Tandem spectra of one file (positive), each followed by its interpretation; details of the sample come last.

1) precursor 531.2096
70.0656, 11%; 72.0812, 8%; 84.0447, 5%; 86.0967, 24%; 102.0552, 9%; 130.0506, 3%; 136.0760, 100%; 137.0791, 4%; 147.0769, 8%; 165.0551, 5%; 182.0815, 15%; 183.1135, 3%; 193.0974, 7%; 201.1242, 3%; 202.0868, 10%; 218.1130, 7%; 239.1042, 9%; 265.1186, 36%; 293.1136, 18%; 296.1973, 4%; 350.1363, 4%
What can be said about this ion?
Assigned ions: 293.1136 C14H17N2O5+, 265.1186 C13H17N2O4+, 136.0760 C8H10NO+, 86.0967 C5H12N+. Likely formula C25H30N4O9 ([M+H]+, ion C25H31N4O9+). RT = 88 s.
Candidates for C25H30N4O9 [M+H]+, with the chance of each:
  NC(Cc1ccc(O)cc1)C(=O)NC(CCC(=O)O)C(=O)NCC(=O)NC(Cc1ccc(O)cc1)C(=O)O (in silico), p=0.21
  other, p=0.79

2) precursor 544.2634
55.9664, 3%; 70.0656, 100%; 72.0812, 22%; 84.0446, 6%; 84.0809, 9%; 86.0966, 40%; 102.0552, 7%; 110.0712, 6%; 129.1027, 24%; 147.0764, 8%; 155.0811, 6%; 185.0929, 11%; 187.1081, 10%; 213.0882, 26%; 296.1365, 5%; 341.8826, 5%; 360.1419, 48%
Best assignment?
Main product ions: 213.0882 C9H13N2O4+, 86.0966 C5H12N+, 70.0656 C4H8N+. Likely formula C23H37N5O10 ([M+H]+, ion C23H38N5O10+). RT = 91 s

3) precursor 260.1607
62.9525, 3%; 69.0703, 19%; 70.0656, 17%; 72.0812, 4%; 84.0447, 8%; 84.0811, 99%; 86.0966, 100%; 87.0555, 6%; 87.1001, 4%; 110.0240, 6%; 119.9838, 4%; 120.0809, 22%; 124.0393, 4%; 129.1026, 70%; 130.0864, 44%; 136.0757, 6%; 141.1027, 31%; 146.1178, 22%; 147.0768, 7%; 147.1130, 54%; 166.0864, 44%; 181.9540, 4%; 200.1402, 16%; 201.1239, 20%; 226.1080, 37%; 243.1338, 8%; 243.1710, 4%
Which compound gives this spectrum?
Main product ions: 86.0966 C5H12N+, 84.0811 C5H10N+. Likely formula C11H21N3O4 ([M+H]+, ion C11H22N3O4+). Likely class: Carboxylic acids and derivatives. RT = 92 s

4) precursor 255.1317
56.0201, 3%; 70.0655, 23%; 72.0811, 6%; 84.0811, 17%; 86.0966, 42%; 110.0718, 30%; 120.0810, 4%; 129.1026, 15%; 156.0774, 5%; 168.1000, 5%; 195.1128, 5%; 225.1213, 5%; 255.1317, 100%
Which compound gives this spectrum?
Likely formula C10H20N2O4 ([M+Na]+, ion C10H20N2NaO4+). This ion alone may not settle the call. RT = 93 s

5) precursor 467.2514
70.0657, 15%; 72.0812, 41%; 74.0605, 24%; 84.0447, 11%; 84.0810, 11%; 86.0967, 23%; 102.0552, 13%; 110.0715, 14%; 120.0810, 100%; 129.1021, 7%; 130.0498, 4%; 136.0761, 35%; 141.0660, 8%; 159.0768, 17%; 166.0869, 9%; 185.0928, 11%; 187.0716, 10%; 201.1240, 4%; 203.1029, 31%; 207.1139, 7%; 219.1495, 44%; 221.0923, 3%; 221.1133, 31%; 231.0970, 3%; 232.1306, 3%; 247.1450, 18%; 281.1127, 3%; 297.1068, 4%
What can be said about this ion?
Assigned ions: 219.1495 C13H19N2O+, 120.0810 C8H10N+. Likely formula C22H34N4O7 ([M+H]+, ion C22H35N4O7+). RT = 94 s.
Candidates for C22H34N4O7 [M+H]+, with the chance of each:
  CC(C)C(NC(=O)C(N)Cc1ccccc1)C(=O)NC(C(=O)NC(C(=O)O)C(C)O)C(C)O (in silico), p=0.11
  CC(C)C(N)C(=O)NC(Cc1ccccc1)C(=O)NC(C(=O)NC(C(=O)O)C(C)O)C(C)O (in silico), p=0.06
  other, p=0.83

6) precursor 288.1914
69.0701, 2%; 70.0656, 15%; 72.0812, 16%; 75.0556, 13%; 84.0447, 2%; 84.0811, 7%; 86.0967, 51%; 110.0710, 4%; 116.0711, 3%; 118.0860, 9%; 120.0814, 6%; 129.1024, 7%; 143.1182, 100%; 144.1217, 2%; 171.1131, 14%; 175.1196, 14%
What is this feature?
Main product ions: 143.1182 C7H15N2O+, 86.0967 C5H12N+, 72.0812 C4H10N+. Likely formula C13H25N3O4 ([M+H]+, ion C13H26N3O4+). RT = 96 s.
Candidates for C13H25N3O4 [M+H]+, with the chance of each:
  Gly-Ile-Val, CCC(C)C(NC(=O)CN)C(=O)NC(C(=O)O)C(C)C, p=0.30
  Gly-Leu-Val, CC(C)CC(NC(=O)CN)C(=O)NC(C(=O)O)C(C)C, p=0.08
  other, p=0.62

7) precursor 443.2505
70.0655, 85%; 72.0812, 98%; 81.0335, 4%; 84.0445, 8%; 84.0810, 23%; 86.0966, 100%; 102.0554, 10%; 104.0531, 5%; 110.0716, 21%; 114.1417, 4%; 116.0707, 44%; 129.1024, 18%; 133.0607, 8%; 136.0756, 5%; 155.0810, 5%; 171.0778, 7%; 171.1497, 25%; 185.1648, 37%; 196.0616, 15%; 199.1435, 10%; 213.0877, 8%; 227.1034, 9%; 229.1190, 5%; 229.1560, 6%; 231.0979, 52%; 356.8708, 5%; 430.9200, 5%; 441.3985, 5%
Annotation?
Fragment formulas: 231.0979 C9H15N2O5+, 185.1648 C10H21N2O+, 116.0707 C5H10NO2+, 86.0966 C5H12N+, 72.0812 C4H10N+, 70.0655 C4H8N+. Likely formula C20H34N4O7 ([M+H]+, ion C20H35N4O7+). RT = 97 s

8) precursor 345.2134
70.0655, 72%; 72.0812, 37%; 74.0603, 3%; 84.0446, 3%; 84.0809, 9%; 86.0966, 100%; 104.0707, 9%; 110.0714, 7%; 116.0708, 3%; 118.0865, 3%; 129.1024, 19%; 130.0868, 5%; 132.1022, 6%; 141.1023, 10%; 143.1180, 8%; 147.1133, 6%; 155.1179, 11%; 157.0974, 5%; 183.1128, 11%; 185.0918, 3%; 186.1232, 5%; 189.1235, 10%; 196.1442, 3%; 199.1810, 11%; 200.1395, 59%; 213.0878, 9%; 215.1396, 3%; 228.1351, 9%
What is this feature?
Assigned ions: 200.1395 C9H18N3O2+, 199.1810 C11H23N2O+, 183.1128 C9H15N2O2+, 86.0966 C5H12N+, 72.0812 C4H10N+, 70.0655 C4H8N+. Likely formula C15H28N4O5 ([M+H]+, ion C15H29N4O5+). RT = 98 s.
Candidates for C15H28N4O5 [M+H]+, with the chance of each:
  Asn-Val-Ile, CCC(C)C(NC(=O)C(NC(=O)C(N)CC(N)=O)C(C)C)C(=O)O, p=0.16
  Asn-Val-Leu, CC(C)CC(NC(=O)C(NC(=O)C(N)CC(N)=O)C(C)C)C(=O)O, p=0.06
  other, p=0.78

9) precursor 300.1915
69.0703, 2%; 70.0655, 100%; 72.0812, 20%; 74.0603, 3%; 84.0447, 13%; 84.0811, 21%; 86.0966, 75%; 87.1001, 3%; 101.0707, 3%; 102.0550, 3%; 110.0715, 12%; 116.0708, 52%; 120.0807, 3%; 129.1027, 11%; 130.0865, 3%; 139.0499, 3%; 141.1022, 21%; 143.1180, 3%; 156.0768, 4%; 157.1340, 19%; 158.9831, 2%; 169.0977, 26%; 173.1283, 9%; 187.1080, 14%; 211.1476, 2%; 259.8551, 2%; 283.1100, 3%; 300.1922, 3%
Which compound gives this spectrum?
Assigned ions: 86.0966 C5H12N+, 70.0655 C4H8N+. Likely formula C14H25N3O4 ([M+H]+, ion C14H26N3O4+). RT = 99 s.
Candidates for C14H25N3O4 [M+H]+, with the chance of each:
  Ala-Ile-Pro, CCC(C)C(NC(=O)C(C)N)C(=O)N1CCCC1C(=O)O, p=0.18
  Ile-Ala-Pro, CCC(C)C(N)C(=O)NC(C)C(=O)N1CCCC1C(=O)O, p=0.07
  Leu-Ala-Pro, CC(C)CC(N)C(=O)NC(C)C(=O)N1CCCC1C(=O)O, p=0.06
  other, p=0.69

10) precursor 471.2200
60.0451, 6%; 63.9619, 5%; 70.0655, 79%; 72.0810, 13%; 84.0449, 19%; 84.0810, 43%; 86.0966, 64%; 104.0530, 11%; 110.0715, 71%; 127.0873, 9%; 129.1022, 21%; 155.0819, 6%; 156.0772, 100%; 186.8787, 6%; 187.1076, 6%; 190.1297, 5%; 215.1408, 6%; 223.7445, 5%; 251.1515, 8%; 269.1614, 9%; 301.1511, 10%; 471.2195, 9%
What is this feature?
Main product ions: 156.0772 C6H10N3O2+, 110.0715 C5H8N3+, 70.0655 C4H8N+. Likely formula C19H30N6O8 ([M+H]+, ion C19H31N6O8+). RT = 99 s.
Candidates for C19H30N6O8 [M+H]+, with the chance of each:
  CC(C)CC(NC(=O)C(CC(=O)O)NC(=O)C(N)CO)C(=O)NC(Cc1cnc[nH]1)C(=O)O (in silico), p=0.05
  CCC(C)C(NC(=O)C(CC(=O)O)NC(=O)C(N)CO)C(=O)NC(Cc1cnc[nH]1)C(=O)O (in silico), p=0.05
  other, p=0.90

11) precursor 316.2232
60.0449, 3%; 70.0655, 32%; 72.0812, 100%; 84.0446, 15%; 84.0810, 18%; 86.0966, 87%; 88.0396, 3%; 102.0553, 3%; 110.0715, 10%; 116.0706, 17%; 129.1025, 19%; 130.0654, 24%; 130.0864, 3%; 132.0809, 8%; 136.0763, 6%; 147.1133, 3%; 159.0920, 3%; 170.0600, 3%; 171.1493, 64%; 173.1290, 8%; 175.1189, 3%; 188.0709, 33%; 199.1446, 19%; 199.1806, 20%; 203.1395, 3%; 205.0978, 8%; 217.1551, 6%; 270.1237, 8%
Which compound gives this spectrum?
Fragments: 171.1493 C9H19N2O+, 86.0966 C5H12N+, 72.0812 C4H10N+. Likely formula C15H29N3O4 ([M+H]+, ion C15H30N3O4+). RT = 100 s.
Candidates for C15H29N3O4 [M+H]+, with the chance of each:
  CC(C)C(N)C(=O)NC(C(=O)NC(C(=O)O)C(C)C)C(C)C, p=0.25
  other, p=0.75

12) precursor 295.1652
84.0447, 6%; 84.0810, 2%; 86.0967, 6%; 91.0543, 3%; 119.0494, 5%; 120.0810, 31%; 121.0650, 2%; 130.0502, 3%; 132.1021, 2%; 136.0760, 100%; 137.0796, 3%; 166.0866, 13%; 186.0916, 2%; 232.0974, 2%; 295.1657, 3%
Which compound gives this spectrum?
[M+H]+, C15H22N2O4, CC(C)CC(NC(=O)C(N)Cc1ccc(O)cc1)C(=O)O, H-Tyr-Leu-OH [level 2] Regioisomers cannot be ruled out by MS2. RT = 100 s

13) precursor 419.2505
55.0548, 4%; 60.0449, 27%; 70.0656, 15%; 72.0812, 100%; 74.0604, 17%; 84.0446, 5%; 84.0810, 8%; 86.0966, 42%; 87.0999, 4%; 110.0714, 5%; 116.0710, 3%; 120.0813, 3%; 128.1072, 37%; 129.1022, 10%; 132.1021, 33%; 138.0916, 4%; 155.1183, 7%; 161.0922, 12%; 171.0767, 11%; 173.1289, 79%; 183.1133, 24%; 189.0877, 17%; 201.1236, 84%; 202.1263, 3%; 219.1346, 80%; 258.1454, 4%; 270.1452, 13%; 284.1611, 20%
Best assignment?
Likely formula C18H34N4O7 ([M+H]+, ion C18H35N4O7+). Likely class: Polypeptides. RT = 101 s.
Candidates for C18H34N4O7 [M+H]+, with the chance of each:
  CC(C)CC(NC(=O)C(CO)NC(=O)C(NC(=O)C(N)C(C)C)C(C)O)C(=O)O (in silico), p=0.08
  CCC(C)C(NC(=O)C(CO)NC(=O)C(NC(=O)C(N)C(C)C)C(C)O)C(=O)O (in silico), p=0.05
  other, p=0.87

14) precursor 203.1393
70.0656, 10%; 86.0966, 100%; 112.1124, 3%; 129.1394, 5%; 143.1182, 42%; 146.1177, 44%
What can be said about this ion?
Peaks explained: 146.1177 C7H16NO2+, 143.1182 C7H15N2O+, 86.0966 C5H12N+. Ion formula C9H19N2O3+; adduct and structure open. Likely class: Carboxylic acids and derivatives. RT = 103 s

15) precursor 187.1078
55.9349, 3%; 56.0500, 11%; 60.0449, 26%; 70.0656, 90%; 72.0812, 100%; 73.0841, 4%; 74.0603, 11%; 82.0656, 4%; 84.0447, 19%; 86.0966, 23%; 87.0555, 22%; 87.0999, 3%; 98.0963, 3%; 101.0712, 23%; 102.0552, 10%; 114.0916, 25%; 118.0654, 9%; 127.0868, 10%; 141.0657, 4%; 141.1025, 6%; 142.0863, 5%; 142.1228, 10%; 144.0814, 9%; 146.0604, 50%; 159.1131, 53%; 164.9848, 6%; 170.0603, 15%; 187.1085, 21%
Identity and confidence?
Peaks explained: 159.1131 C7H15N2O2+, 72.0812 C4H10N+, 70.0656 C4H8N+, 60.0449 C2H6NO+. Ion formula C8H15N2O3+; adduct and structure open. RT = 103 s.
Candidates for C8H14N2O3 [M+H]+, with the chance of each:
  3-(hydroxymethyl)-6-propan-2-ylpiperazine-2,5-dione, CC(C)C1NC(=O)C(CO)NC1=O, p=0.26
  other, p=0.74

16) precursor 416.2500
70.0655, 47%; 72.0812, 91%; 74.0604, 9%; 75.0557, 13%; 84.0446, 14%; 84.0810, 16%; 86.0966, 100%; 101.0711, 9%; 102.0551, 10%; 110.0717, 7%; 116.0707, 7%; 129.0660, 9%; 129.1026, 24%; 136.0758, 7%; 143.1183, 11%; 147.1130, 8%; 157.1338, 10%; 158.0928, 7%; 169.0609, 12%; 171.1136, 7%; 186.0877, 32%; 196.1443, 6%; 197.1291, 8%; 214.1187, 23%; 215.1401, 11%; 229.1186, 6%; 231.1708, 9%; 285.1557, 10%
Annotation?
Likely formula C18H33N5O6 ([M+H]+, ion C18H34N5O6+). RT = 112 s

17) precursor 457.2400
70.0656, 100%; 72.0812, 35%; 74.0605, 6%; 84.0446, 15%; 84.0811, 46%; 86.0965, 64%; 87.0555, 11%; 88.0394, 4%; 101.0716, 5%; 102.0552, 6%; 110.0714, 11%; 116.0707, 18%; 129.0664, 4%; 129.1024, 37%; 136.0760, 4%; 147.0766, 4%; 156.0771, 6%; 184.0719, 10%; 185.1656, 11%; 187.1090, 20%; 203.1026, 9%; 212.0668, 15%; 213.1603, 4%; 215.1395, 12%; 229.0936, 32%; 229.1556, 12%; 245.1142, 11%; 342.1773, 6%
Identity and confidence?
Likely formula C19H32N6O7 ([M+H]+, ion C19H33N6O7+). Likely class: Polypeptides. RT = 113 s.
Candidates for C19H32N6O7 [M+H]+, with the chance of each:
  CC(C)CC(NC(=O)C(CC(N)=O)NC(=O)C(N)CC(N)=O)C(=O)N1CCCC1C(=O)O (in silico), p=0.11
  CCC(C)C(NC(=O)C(CC(N)=O)NC(=O)C(N)CC(N)=O)C(=O)N1CCCC1C(=O)O (in silico), p=0.05
  other, p=0.84

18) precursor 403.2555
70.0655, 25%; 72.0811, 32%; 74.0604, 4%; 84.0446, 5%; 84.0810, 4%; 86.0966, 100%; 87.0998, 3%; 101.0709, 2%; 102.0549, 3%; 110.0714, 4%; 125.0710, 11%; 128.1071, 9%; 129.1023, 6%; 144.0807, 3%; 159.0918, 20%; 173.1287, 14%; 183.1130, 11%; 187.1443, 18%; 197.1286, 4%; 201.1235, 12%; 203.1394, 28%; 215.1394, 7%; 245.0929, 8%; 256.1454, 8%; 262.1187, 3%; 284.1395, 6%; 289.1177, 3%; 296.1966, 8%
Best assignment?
Peaks explained: 203.1394 C9H19N2O3+, 86.0966 C5H12N+, 72.0811 C4H10N+. Likely formula C18H34N4O6 ([M+H]+, ion C18H35N4O6+). RT = 114 s

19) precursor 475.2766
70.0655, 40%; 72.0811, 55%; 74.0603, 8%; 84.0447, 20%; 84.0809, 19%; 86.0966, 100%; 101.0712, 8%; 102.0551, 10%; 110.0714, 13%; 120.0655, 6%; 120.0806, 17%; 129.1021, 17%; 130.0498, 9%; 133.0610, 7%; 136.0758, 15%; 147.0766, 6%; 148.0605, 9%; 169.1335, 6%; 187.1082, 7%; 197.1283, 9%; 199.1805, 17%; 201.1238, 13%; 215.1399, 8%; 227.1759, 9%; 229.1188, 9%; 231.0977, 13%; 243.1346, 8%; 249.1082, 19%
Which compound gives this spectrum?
Assigned ions: 86.0966 C5H12N+, 72.0811 C4H10N+, 70.0655 C4H8N+. Likely formula C21H38N4O8 ([M+H]+, ion C21H39N4O8+). RT = 117 s.
Candidates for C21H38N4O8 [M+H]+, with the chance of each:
  CCC(C)C(N)C(=O)NC(CC(C)C)C(=O)NC(C(=O)NC(CCC(=O)O)C(=O)O)C(C)O, p=0.14
  CCC(C)C(N)C(=O)NC(C(=O)NC(C(=O)NC(CCC(=O)O)C(=O)O)C(C)O)C(C)CC (in silico), p=0.08
  CCC(C)C(NC(=O)C(N)CC(C)C)C(=O)NC(C(=O)NC(CCC(=O)O)C(=O)O)C(C)O (in silico), p=0.03
  other, p=0.75

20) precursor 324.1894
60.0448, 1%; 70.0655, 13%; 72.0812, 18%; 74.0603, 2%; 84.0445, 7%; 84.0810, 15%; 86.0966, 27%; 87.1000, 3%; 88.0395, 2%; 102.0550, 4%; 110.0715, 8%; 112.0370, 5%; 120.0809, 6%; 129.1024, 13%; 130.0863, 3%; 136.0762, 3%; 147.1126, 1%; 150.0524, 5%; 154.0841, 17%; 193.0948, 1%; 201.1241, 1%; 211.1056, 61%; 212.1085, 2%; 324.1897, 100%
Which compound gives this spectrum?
Fragments: 211.1056 C8H16N2NaO3+, 154.0841 C6H13NNaO2+, 86.0966 C5H12N+, 84.0810 C5H10N+, 72.0812 C4H10N+, 70.0655 C4H8N+. Likely formula C14H27N3O4 ([M+Na]+, ion C14H27N3NaO4+). RT = 120 s

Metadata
Organism or sample type: Mus musculus
Acquired on: Q Exactive
Preparation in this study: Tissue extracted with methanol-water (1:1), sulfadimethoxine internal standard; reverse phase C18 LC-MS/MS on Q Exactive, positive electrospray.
Material: jejunum
Extract: methanol-water (1:1)
Method: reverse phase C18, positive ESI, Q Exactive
Study: ABX 3D Mouse Plates 1-16
Keywords: 3DMouse
